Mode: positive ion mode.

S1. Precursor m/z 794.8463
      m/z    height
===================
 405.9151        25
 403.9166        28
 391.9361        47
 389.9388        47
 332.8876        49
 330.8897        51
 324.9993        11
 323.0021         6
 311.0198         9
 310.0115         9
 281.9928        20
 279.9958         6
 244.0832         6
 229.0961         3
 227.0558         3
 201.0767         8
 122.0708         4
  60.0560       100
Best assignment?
Unknown. tR 2.5 min.

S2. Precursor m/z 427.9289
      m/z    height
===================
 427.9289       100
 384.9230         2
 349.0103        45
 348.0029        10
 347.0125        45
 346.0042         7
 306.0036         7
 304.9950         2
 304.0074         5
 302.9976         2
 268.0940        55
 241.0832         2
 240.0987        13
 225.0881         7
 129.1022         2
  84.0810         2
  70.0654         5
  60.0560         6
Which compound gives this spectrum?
Unassigned. tR 2.5 min.

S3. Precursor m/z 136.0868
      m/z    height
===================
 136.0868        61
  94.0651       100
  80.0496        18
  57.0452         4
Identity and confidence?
The ion is C7H10N3+. Estimated probability 0.99. tR 2.5 min.
Peak formulas, by exact mass: 136.0868 C7H10N3+ precursor; 94.0651 C6H8N+ (CH2N2 lost); 80.0496 C5H6N+ (C2H4N2 lost)

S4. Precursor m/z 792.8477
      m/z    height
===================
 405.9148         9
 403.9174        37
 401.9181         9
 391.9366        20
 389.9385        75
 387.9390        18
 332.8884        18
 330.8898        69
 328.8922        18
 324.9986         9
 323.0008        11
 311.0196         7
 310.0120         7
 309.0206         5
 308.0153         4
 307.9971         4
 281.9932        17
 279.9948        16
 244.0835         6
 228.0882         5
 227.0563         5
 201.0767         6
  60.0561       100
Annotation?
No confident match or formula. tR 2.6 min.

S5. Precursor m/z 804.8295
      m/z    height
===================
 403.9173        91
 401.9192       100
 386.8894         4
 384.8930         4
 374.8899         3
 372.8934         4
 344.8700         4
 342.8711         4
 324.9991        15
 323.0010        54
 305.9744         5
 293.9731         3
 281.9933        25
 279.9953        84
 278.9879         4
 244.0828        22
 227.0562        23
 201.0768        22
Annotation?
Not annotated. tR 2.6 min.

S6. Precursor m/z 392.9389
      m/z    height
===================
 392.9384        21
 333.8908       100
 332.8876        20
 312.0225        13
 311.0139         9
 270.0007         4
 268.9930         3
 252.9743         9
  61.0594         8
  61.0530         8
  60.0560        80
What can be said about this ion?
Unknown. tR 2.6 min.

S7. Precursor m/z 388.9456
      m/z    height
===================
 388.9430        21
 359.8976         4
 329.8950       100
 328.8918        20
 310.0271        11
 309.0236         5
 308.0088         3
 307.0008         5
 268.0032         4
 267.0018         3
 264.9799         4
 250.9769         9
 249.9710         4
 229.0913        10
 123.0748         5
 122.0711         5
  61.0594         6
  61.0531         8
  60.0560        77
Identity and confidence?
Not annotated. tR 2.6 min.

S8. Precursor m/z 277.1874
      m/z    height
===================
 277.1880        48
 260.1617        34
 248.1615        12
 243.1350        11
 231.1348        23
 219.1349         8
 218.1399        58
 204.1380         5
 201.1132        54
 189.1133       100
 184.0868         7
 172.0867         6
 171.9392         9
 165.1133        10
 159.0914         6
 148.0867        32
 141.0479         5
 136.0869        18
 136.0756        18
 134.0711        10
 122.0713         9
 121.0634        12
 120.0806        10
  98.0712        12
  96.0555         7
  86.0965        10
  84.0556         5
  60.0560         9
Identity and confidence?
C12H21N8+; most likely C12H20N8 as [M+H]+. No structure assigned. Estimated probability 0.95. tR 2.6 min.
Peak formulas, by exact mass: 277.1880 C12H21N8+ precursor; 260.1617 C12H18N7+ (NH3 lost); 248.1615 C11H18N7+ (CH3N lost); 231.1348 C11H15N6+ (CH6N2 lost); 219.1349 C10H15N6+ (C2H6N2 lost); 218.1399 C11H16N5+ (CH5N3 lost); 189.1133 C10H13N4+ (C2H8N4 lost); 165.1133 C8H13N4+; 148.0867 C8H10N3+; 136.0869 C7H10N3+; 134.0711 C7H8N3+; 122.0713 C6H8N3+; 121.0634 C6H7N3+•; 98.0712 C4H8N3+; 96.0555 C4H6N3+; 86.0965 C5H12N+; 84.0556 C3H6N3+

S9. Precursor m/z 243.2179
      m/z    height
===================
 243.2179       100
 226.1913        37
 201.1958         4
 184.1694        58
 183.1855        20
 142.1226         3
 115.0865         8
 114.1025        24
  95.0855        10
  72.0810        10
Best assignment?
C12H27N4O+; most likely C12H26N4O as [M+H]+. No structure assigned. Estimated probability 0.99. tR 2.7 min.
Peak formulas, by exact mass: 243.2179 C12H27N4O+ precursor; 226.1913 C12H24N3O+ (NH3 lost); 201.1958 C11H25N2O+ (CH2N2 lost); 184.1694 C11H22NO+ (CH5N3 lost); 183.1855 C11H23N2+ (CH4N2O lost); 142.1226 C8H16NO+; 115.0865 C5H11N2O+; 114.1025 C5H12N3+; 95.0855 C7H11+; 72.0810 C4H10N+

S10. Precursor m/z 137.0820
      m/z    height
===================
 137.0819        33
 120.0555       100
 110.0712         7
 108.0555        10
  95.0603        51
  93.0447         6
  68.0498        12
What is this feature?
The ion is C6H9N4+. Estimated probability 1.00. tR 2.7 min.
Peak formulas, by exact mass: 137.0819 C6H9N4+ precursor; 120.0555 C6H6N3+ (NH3 lost); 110.0712 C5H8N3+ (HCN lost); 108.0555 C5H6N3+ (CH3N lost); 95.0603 C5H7N2+ (CH2N2 lost); 93.0447 C5H5N2+ (CH4N2 lost); 68.0498 C4H6N+ (C2H3N3 lost)

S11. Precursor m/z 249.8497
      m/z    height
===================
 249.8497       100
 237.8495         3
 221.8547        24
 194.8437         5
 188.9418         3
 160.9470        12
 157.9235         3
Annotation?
The ion is C5H2Br2NO+. Estimated probability 0.98. tR 2.7 min.
Peak formulas, by exact mass: 249.8497 C5H2Br2NO+ precursor; 221.8547 C4H2Br2N+ (CO lost); 194.8437 C3HBr2+ (C2HNO lost); 157.9235 C4HBrNO+ (CHBr lost)
Chance of each structure for C5H3Br2NO2 [M+H-H2O]+: 19% 4,5-dibromo-1H-pyrrole-2-carboxylic acid, O=C(O)c1cc(Br)c(Br)[nH]1; 81% something else

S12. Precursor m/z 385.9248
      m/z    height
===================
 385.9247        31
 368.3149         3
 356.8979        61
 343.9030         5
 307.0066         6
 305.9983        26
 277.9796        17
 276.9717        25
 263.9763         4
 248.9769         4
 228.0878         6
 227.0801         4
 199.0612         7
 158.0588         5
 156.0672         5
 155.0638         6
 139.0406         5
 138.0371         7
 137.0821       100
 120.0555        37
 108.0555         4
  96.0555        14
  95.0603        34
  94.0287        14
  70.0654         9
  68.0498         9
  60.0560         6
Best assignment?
C11H10Br2N5O+; most likely C11H9Br2N5O as [M+H]+. No structure assigned. Estimated probability 0.98. tR 2.9 min.
Peak formulas, by exact mass: 385.9247 C11H10Br2N5O+ precursor; 356.8979 C10H7Br2N4O+ (CH3N lost); 343.9030 C10H8Br2N3O+ (CH2N2 lost); 305.9983 C11H9BrN5O+ (HBr lost); 277.9796 C10H7BrN4O+•; 276.9717 C10H6BrN4O+; 248.9769 C9H6BrN4+; 199.0612 C10H7N4O+; 137.0821 C6H9N4+; 120.0555 C6H6N3+; 108.0555 C5H6N3+; 96.0555 C4H6N3+; 95.0603 C5H7N2+; 94.0287 C5H4NO+; 70.0654 C4H8N+; 68.0498 C4H6N+
Chance of each structure for C11H9Br2N5O [M+H]+: 10% Stevensine, Nc1nc(C2=CCNC(=O)c3[nH]c(Br)c(Br)c32)c[nH]1; 90% something else

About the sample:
Source given for the study: environmental samples
Mass spectrometer: Q Exactive
Preparation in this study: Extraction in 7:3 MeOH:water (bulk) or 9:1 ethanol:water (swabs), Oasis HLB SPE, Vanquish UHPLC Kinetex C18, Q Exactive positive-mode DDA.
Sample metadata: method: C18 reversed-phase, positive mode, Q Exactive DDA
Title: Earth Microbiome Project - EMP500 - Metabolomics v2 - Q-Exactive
